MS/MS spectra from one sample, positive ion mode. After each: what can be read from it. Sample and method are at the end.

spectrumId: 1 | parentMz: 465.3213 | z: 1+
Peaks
[430.3037, 312]
[429.3004, 882] "C27H41O4+"
[412.2924, 343]
[411.2898, 999] "C27H39O3+"
[393.2788, 518] "C27H37O2+"
[383.2954, 223] "C26H39O2+"
[365.2845, 193] "C26H37O+"
[253.1947, 232] "C19H25+"
[211.1480, 181] "C16H19+"
[197.1327, 182] "C15H17+"
[171.1169, 213] "C13H15+"
[166.0859, 188]
[165.1273, 293] "C11H17O+"
[159.1170, 290] "C12H15+"
[157.1013, 229] "C12H13+"
[147.1169, 288] "C11H15+"
[145.1012, 313] "C11H13+"
[135.1167, 183] "C10H15+"
[133.1012, 249]
[121.1011, 293]
[119.0856, 223] "C9H11+"
[113.0960, 247] "C7H13O+"
[109.1012, 438] "C8H13+"
[107.0856, 339] "C8H11+"
[105.0700, 195] "C8H9+"
[95.0856, 410] "C7H11+"
[93.0700, 234] "C7H9+"
[81.0700, 402] "C6H9+"
Annotation: Likely formula C27H44O6 ([M+H]+, ion C27H45O6+). Observed at 3.5 min.
Structure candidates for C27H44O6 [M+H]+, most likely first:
- Ecdysone, CC(C(O)CCC(C)(C)O)C1CCC2(O)C3=CC(=O)C4CC(O)C(O)CC4(C)C3CCC12C, p=11%
- 2-Deoxy-20-hydroxyecdysone, CC(C)(O)CCC(O)C(C)(O)C1CCC2(O)C3=CC(=O)C4CC(O)CCC4(C)C3CCC12C, p=4%
- none of these, p=85%

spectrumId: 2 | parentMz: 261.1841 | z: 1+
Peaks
[261.1844, 379] "C17H25O2+ precursor"
[243.1741, 118] "C17H23O+"
[243.1376, 114]
[225.1637, 66] "C17H21+"
[216.1829, 183]
[215.1795, 999] "C16H23+"
[215.1438, 69] "C15H19O+"
[205.1224, 51] "C13H17O2+"
[187.1480, 35]
[179.1066, 59] "C11H15O2+"
[173.1325, 62] "C13H17+"
[160.1202, 48]
[159.1169, 357] "C12H15+"
[151.1117, 47] "C10H15O+"
[149.1325, 42] "C11H17+"
[147.1168, 63] "C11H15+"
[147.0805, 42] "C10H11O+"
[145.1011, 101] "C11H13+"
[135.1167, 35]
[133.1011, 175]
[121.1011, 72]
[119.0855, 46] "C9H11+"
[107.0855, 70] "C8H11+"
[105.0698, 71] "C8H9+"
[99.0440, 47] "C5H7O2+"
[95.0855, 56] "C7H11+"
[83.0856, 54] "C6H11+"
[81.0700, 168] "C6H9+"
Annotation: Composition C17H25O2+; not identified further. Observed at 3.5 min.

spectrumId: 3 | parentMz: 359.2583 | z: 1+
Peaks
[359.2585, 172] "C23H35O3+ precursor"
[342.2513, 232]
[341.2477, 999] "C23H33O2+"
[323.2368, 212] "C23H31O+"
[319.1877, 107]
[281.2257, 177] "C21H29+"
[213.1635, 84] "C16H21+"
[199.1481, 133] "C15H19+"
[193.1223, 95] "C12H17O2+"
[185.1324, 98] "C14H17+"
[175.1481, 92] "C13H19+"
[173.1325, 166] "C13H17+"
[171.1169, 87] "C13H15+"
[161.1326, 289] "C12H17+"
[159.1169, 402] "C12H15+"
[149.1324, 104] "C11H17+"
[147.1168, 246] "C11H15+"
[145.1012, 135] "C11H13+"
[135.1168, 135] "C10H15+"
[133.1011, 173]
[121.1011, 221]
[119.0856, 131] "C9H11+"
[109.1012, 142] "C8H13+"
[107.0855, 164] "C8H11+"
[105.0699, 130] "C8H9+"
[95.0855, 139] "C7H11+"
[93.0699, 110] "C7H9+"
[81.0700, 188] "C6H9+"
Annotation: Composition C23H35O3+; not identified further. Class: Steroids and steroid derivatives. Observed at 3.5 min.

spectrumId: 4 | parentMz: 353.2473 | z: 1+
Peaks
[353.2485, 999] "C24H33O2+ precursor"
[335.2382, 222] "C24H31O+"
[307.2418, 190] "C23H31+"
[299.2354, 282] "C21H31O+"
[281.2254, 241] "C21H29+"
[243.1379, 194] "C16H19O2+"
[211.1482, 214] "C16H19+"
[199.1479, 125] "C15H19+"
[197.1325, 154] "C15H17+"
[187.1481, 142] "C14H19+"
[185.1325, 134] "C14H17+"
[173.1326, 123] "C13H17+"
[161.1324, 149] "C12H17+"
[159.1169, 227] "C12H15+"
[157.1012, 315] "C12H13+"
[147.1168, 204] "C11H15+"
[145.1010, 220] "C11H13+"
[135.1168, 172] "C10H15+"
[133.1011, 130]
[131.0854, 132] "C10H11+"
[121.1012, 160]
[119.0855, 143] "C9H11+"
[109.1012, 143] "C8H13+"
[107.0855, 165] "C8H11+"
[105.0699, 149] "C8H9+"
[95.0854, 235] "C7H11+"
[93.0699, 135] "C7H9+"
[81.0700, 270] "C6H9+"
Annotation: Composition C24H33O2+; not identified further. May be an in-source fragment. Observed at 3.6 min.

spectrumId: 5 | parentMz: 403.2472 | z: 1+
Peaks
[403.2476, 999] "C24H35O5+ precursor"
[386.2401, 114]
[385.2371, 413] "C24H33O4+"
[368.2301, 106]
[367.2267, 386] "C24H31O3+"
[357.2428, 56] "C23H33O3+"
[349.2162, 145] "C24H29O2+"
[339.2321, 77] "C23H31O2+"
[325.2150, 77] "C22H29O2+"
[321.2219, 57] "C23H29O+"
[297.2205, 48] "C21H29O+"
[273.1478, 103] "C17H21O3+"
[269.1898, 74] "C19H25O+"
[255.1376, 72] "C17H19O2+"
[241.1222, 44] "C16H17O2+"
[201.1272, 47] "C14H17O+"
[159.1168, 58] "C12H15+"
[157.1013, 60] "C12H13+"
[147.1167, 55] "C11H15+"
[145.1011, 52] "C11H13+"
[135.0803, 65] "C9H11O+"
[133.1011, 44]
[121.1012, 60]
[119.0855, 50] "C9H11+"
[107.0855, 66] "C8H11+"
[95.0855, 79] "C7H11+"
[93.0699, 83] "C7H9+"
[81.0700, 61] "C6H9+"
Annotation: Likely formula C24H34O5 ([M+H]+, ion C24H35O5+). Observed at 3.5 min.
Structure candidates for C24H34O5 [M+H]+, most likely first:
- Lucidone A, CC(=O)C1CC(=O)C2(C)C3=C(C(=O)CC12C)C1(C)CCC(O)C(C)(C)C1CC3O, p=24%
- CC(CCC(=O)O)C1CCC2C3CC(=O)C4CC(=O)CCC4(C)C3CC(=O)C12C, p=13%
- CC(=O)C1(C)C(=O)OC2CC3C4CCC5CC(O)CCC5(C)C4CC(=O)C3(C)C21, p=4%
- 3,12,15-Trioxo-5beta-cholan-24-oic Acid, CC(CCC(=O)O)C1CC(=O)C2C3CCC4CC(=O)CCC4(C)C3CC(=O)C12C, p=4%
- Applanone D, CC(=O)C1CC(O)C2(C)C1(C)C(=O)C=C1C3(C)CCC(O)C(C)(C)C3CC3OC132, p=3%
- none of these, p=52%

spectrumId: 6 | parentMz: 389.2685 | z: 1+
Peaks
[389.2692, 163] "C24H37O4+ precursor"
[372.2615, 206]
[371.2581, 724] "C24H35O3+"
[354.2509, 295]
[353.2476, 999] "C24H33O2+"
[335.2365, 310] "C24H31O+"
[325.2520, 105] "C23H33O+"
[317.2263, 104] "C24H29+"
[307.2413, 152] "C23H31+"
[211.1481, 201] "C16H19+"
[197.1324, 149] "C15H17+"
[171.1167, 108] "C13H15+"
[161.1326, 104] "C12H17+"
[159.1170, 209] "C12H15+"
[157.1013, 197] "C12H13+"
[147.1167, 197] "C11H15+"
[145.1012, 248] "C11H13+"
[135.1168, 135] "C10H15+"
[133.1011, 136]
[131.0855, 109] "C10H11+"
[123.0804, 105] "C8H11O+"
[121.1011, 133]
[119.0855, 112] "C9H11+"
[107.0855, 147] "C8H11+"
[105.0698, 130] "C8H9+"
[95.0855, 289] "C7H11+"
[93.0699, 121] "C7H9+"
[81.0700, 182] "C6H9+"
Annotation: Composition C24H37O4+; not identified further. Class: Steroids and steroid derivatives. Observed at 3.6 min.

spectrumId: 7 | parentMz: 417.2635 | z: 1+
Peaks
[417.2668, 436] "C25H37O5+ precursor"
[400.2569, 282]
[399.2529, 884] "C25H35O4+"
[382.2455, 280]
[381.2422, 999] "C25H33O3+"
[375.2510, 341] "C23H35O4+"
[363.2318, 379] "C25H31O2+"
[353.2477, 308] "C24H33O2+"
[275.1627, 194] "C17H23O3+"
[273.1482, 465] "C17H21O3+"
[255.1377, 296] "C17H19O2+"
[241.1223, 282] "C16H17O2+"
[227.1431, 237] "C16H19O+"
[173.0961, 178] "C12H13O+"
[159.1167, 183] "C12H15+"
[151.0754, 197] "C9H11O2+"
[145.1011, 253] "C11H13+"
[135.0804, 355] "C9H11O+"
[123.0804, 236] "C8H11O+"
[121.1012, 247]
[119.0856, 185] "C9H11+"
[109.1011, 287] "C8H13+"
[107.0855, 592] "C8H11+"
[105.0699, 187] "C8H9+"
[95.0855, 315] "C7H11+"
[93.0699, 219] "C7H9+"
[85.0649, 216] "C5H9O+"
[81.0700, 253] "C6H9+"
Annotation: Composition C25H37O5+; not identified further. Observed at 3.6 min.

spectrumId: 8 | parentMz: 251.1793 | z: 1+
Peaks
[251.1794, 999] "C19H23+ precursor"
[210.1359, 127]
[209.1325, 670] "C16H17+"
[208.1246, 66]
[194.1087, 21]
[181.1011, 49] "C14H13+"
[168.0891, 26]
[167.0855, 178] "C13H11+"
[56.9653, 20]
Annotation: Composition C19H23+; not identified further. Observed at 3.5 min.

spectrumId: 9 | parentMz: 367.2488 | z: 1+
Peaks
[367.2489, 163] "C21H35O5+ precursor"
[349.2377, 85] "C21H33O4+"
[332.2296, 262]
[331.2264, 999] "C21H31O3+"
[314.2190, 67]
[313.2151, 275] "C21H29O2+"
[295.2049, 214] "C21H27O+"
[287.2001, 58] "C19H27O2+"
[277.1946, 67] "C21H25+"
[271.2051, 99] "C19H27O+"
[269.1894, 86] "C19H25O+"
[253.1950, 113] "C19H25+"
[175.1117, 149] "C12H15O+"
[171.1168, 67] "C13H15+"
[159.1168, 78] "C12H15+"
[157.1012, 70] "C12H13+"
[147.1168, 126] "C11H15+"
[145.1011, 78] "C11H13+"
[133.1011, 91]
[131.0854, 71] "C10H11+"
[121.1012, 80]
[119.0855, 70] "C9H11+"
[109.1011, 68] "C8H13+"
[107.0855, 120] "C8H11+"
[105.0699, 97] "C8H9+"
[95.0854, 111] "C7H11+"
[93.0699, 91] "C7H9+"
[81.0700, 94] "C6H9+"
Annotation: Likely formula C21H34O5 ([M+H]+, ion C21H35O5+). Class: Steroids and steroid derivatives. Observed at 3.5 min.
Structure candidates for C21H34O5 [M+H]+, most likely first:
- Cortolone, CC12CCC(O)CC1CCC1C2C(=O)CC2(C)C1CCC2(O)C(O)CO, p=36%
- CC12CC(=O)C3C(CCC4C(O)C(O)CCC43C)C1CCC2C(O)CO (in silico), p=3%
- none of these, p=61%

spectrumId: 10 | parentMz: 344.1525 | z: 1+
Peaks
[328.1288, 126]
[327.2313, 606]
[327.1257, 612] "C16H23O5S+"
[309.2206, 101]
[309.1147, 79] "C16H21O4S+"
[299.2361, 159]
[281.2258, 128]
[271.2053, 116]
[253.1947, 362]
[248.1360, 157]
[247.1326, 899] "C15H19O3+"
[230.1256, 173]
[229.1222, 999] "C15H17O2+"
[213.0579, 386] "C10H13O3S+"
[201.1272, 95] "C14H17O+"
[173.1324, 97] "C13H17+"
[161.1324, 128] "C12H17+"
[159.1168, 204] "C12H15+"
[147.1167, 128] "C11H15+"
[145.1011, 79] "C11H13+"
[133.1011, 72]
[121.1011, 101]
[119.0855, 69] "C9H11+"
[107.0855, 71] "C8H11+"
[105.0698, 63] "C8H9+"
[99.0440, 93] "C5H7O2+"
[95.0855, 59] "C7H11+"
[81.0700, 61] "C6H9+"
Annotation: Likely formula C16H22O5S ([M+NH4]+, ion C16H26NO5S+). Observed at 3.5 min.

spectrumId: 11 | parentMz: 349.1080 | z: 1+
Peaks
[349.1081, 999] "C16H22NaO5S+ precursor"
[331.2268, 29]
[331.1896, 41]
[313.2146, 54]
[303.1947, 17]
[295.2041, 44]
[285.1848, 28]
[271.2050, 25]
[270.1182, 26]
[269.1144, 126] "C15H18NaO3+"
[253.1948, 32]
[247.1327, 40] "C15H19O3+"
[229.1220, 25]
[187.1117, 16] "C13H15O+"
[171.1167, 19] "C13H15+"
[159.1169, 20] "C12H15+"
[147.1166, 17] "C11H15+"
[145.1012, 18] "C11H13+"
[133.1012, 18]
[121.1010, 19]
[119.0856, 18] "C9H11+"
[109.1012, 16] "C8H13+"
[107.0856, 19] "C8H11+"
[105.0698, 17] "C8H9+"
[99.0440, 21] "C5H7O2+"
[95.0856, 29] "C7H11+"
[85.0649, 45] "C5H9O+"
[81.0700, 20] "C6H9+"
Annotation: Likely formula C16H22O5S ([M+Na]+, ion C16H22NaO5S+). Observed at 3.5 min.

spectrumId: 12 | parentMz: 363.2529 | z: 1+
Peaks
[363.2527, 147] "C22H35O4+ precursor"
[346.2456, 185]
[345.2424, 675] "C22H33O3+"
[328.2347, 273]
[327.2314, 999] "C22H31O2+"
[309.2204, 229] "C22H29O+"
[299.2361, 254] "C21H31O+"
[291.2103, 91] "C22H27+"
[281.2258, 184] "C21H29+"
[271.2051, 362] "C19H27O+"
[254.1984, 148]
[253.1948, 575] "C19H25+"
[199.1480, 93] "C15H19+"
[173.1324, 166] "C13H17+"
[161.1325, 208] "C12H17+"
[159.1168, 570] "C12H15+"
[157.1012, 109] "C12H13+"
[147.1167, 197] "C11H15+"
[145.1011, 172] "C11H13+"
[135.1166, 107] "C10H15+"
[133.1011, 224]
[131.0854, 123] "C10H11+"
[121.1011, 162]
[119.0855, 90] "C9H11+"
[107.0855, 127] "C8H11+"
[105.0699, 243] "C8H9+"
[95.0855, 107] "C7H11+"
[81.0700, 131] "C6H9+"
Annotation: Likely formula C22H34O4 ([M+H]+, ion C22H35O4+). Class: Steroids and steroid derivatives. Observed at 3.5 min.
Structure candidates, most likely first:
- Dinorhyocholic acid, CC(C(=O)O)C1CCC2C3C(O)C(O)C4CC(O)CCC4(C)C3CCC12C as [M+H-H2O]+, p=12%
- CC1C(=O)OC2CC3C4CCC5CC(O)C(O)CC5(C)C4CCC3(C)C21 as [M+H]+, p=9%
- CC(C(=O)O)C1CCC2C3CCC4CC(O)CCC4(C)C3C(=O)CC12C as [M+H]+, p=8%
- Dinoravicholic acid, CC(C(=O)O)C1C(O)CC2C3C(O)CC4CC(O)CCC4(C)C3CCC21C as [M+H-H2O]+, p=7%
- none of these, p=64%

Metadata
Source: Rattus norvegicus
Instrument: Q Exactive
Study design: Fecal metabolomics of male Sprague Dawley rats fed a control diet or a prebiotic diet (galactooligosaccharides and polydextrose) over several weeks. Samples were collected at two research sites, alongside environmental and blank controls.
Material: feces
Project: ONR RatStudy
Tags: Sleep Deprivation
